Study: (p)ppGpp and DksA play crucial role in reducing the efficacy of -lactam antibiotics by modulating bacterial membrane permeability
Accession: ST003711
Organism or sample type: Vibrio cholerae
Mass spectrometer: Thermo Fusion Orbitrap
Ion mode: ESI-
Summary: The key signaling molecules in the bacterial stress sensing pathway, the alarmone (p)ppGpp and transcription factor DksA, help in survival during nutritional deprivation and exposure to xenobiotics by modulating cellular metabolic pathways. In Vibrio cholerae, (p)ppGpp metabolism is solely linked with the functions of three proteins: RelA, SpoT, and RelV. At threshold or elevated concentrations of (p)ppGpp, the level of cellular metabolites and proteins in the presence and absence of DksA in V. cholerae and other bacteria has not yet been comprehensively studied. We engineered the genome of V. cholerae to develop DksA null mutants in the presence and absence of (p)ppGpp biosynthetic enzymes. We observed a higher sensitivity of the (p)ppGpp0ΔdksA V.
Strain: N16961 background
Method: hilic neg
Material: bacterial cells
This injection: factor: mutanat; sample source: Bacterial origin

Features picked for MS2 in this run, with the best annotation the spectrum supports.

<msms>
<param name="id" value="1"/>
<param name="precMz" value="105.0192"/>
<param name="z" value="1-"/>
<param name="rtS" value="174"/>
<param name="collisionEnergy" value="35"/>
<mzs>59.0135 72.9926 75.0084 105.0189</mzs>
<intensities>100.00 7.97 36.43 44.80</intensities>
<ann>"C2H3O2-" "C2HO3-" "C2H3O3-" "C3H5O4- (precursor)"</ann>
</msms>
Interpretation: The ion is C3H5O4-.

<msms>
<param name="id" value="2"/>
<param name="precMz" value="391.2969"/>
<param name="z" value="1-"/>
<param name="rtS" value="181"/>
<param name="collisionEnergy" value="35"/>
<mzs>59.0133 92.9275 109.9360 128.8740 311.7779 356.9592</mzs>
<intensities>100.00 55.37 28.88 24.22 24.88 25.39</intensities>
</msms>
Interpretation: No confident match or formula.

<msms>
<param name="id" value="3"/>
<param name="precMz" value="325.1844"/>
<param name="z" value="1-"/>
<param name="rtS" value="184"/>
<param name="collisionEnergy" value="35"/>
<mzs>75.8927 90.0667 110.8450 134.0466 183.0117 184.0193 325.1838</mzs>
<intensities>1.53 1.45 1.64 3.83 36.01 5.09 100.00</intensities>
<ann>"" "" "" "" "C8H7O3S-" "C8H8O3S-•" "C18H29O3S- (precursor)"</ann>
</msms>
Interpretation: C18H29O3S-; most likely C18H30O3S as [M-H]-. No structure assigned. Class: Benzene and substituted derivatives.

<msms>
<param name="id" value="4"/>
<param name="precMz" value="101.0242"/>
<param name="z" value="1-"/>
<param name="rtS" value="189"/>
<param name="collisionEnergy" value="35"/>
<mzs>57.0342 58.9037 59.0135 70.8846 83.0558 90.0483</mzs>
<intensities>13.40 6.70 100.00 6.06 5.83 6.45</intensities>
<ann>"C3H5O-" "" "C2H3O2-" "" "" ""</ann>
</msms>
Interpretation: The ion is C4H5O3-.

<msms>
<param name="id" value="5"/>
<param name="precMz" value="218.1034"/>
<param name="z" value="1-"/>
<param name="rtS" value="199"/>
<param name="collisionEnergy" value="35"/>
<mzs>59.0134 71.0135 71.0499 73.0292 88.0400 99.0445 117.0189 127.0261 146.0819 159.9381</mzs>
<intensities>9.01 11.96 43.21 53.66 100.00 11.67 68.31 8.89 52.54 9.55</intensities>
<ann>"C2H3O2-" "C3H3O2-" "C4H7O-" "" "C3H6NO2-" "C5H7O2-" "" "" "C6H12NO3-" ""</ann>
</msms>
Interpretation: C9H17NO5, [M-H]-: pantothenic acid or an isomer (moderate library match). CC(C)(CO)C(O)C(=O)NCCC(=O)O. Class: Organic oxygen compounds / Organooxygen compounds.
